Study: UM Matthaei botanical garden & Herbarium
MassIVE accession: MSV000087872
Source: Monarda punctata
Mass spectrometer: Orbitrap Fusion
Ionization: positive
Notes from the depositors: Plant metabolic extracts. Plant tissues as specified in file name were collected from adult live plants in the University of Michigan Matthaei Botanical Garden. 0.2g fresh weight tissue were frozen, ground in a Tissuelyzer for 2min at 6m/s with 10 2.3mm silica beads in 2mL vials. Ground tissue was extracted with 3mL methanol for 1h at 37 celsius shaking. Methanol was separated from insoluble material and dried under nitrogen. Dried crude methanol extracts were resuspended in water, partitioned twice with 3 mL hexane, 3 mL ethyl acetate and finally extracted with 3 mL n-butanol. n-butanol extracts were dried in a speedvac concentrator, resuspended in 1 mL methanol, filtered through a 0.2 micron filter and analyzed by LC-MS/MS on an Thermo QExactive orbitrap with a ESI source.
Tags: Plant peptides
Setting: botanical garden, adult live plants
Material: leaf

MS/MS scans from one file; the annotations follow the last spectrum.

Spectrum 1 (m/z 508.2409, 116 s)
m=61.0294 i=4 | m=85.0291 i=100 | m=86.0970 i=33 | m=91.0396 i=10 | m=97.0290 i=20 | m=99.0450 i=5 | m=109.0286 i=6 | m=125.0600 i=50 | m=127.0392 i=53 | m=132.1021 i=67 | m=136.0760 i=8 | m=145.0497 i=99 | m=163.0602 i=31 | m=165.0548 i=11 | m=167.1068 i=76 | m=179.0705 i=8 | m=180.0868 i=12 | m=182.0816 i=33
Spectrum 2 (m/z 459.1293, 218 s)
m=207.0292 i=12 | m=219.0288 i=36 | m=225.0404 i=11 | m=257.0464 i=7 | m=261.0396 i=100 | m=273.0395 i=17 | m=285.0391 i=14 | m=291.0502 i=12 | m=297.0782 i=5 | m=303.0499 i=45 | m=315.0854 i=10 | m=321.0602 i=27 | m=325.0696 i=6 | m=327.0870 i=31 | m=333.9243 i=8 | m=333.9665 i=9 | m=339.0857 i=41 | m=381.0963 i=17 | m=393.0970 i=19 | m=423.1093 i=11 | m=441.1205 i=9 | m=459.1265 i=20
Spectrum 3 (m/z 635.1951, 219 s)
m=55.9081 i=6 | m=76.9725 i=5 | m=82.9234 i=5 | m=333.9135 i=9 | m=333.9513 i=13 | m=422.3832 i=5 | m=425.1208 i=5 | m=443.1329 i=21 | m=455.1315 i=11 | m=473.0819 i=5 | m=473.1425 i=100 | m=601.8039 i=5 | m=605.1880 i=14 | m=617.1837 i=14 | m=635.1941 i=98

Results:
1 (508.2409): The ion is C22H38NO12+.
Peaks:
  m/z 182.0816 C9H12NO3+
  m/z 180.0868 C6H14NO5+
  m/z 179.0705 C10H11O3+
  m/z 167.1068 C10H15O2+
  m/z 165.0548 C9H9O3+
  m/z 163.0602 C6H11O5+
  m/z 145.0497 C6H9O4+
  m/z 127.0392 C6H7O3+
  m/z 125.0600 C7H9O2+
  m/z 109.0286 C6H5O2+
  m/z 99.0450 C5H7O2+
  m/z 97.0290 C5H5O2+
  m/z 91.0396 C3H7O3+
  m/z 85.0291 C4H5O2+
  m/z 61.0294 C2H5O2+
2 (459.1293): The ion is C23H23O10+.
Peaks:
  m/z 459.1265 C23H23O10+ precursor
  m/z 441.1205 C23H21O9+ loss of H2O
  m/z 423.1093 C23H19O8+ loss of 2 H2O
  m/z 393.0970 C22H17O7+ loss of CH6O3
  m/z 381.0963 C21H17O7+ loss of C2H6O3
  m/z 339.0857 C19H15O6+
  m/z 327.0870 C18H15O6+
  m/z 321.0602 C15H13O8+
  m/z 303.0499 C15H11O7+
  m/z 291.0502 C14H11O7+
  m/z 285.0391 C15H9O6+
  m/z 273.0395 C14H9O6+
  m/z 261.0396 C13H9O6+
  m/z 225.0404 C10H9O6+
  m/z 219.0288 C11H7O5+
  m/z 207.0292 C10H7O5+
3 (635.1951): C28H36NaO15+; most likely C28H36O15 as [M+Na]+. No structure assigned.
Peaks:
  m/z 635.1941 C28H36NaO15+ precursor
  m/z 617.1837 C28H34NaO14+ loss of H2O
  m/z 473.1425 C22H26NaO10+
  m/z 455.1315 C22H24NaO9+
  m/z 425.1208 C21H22NaO8+
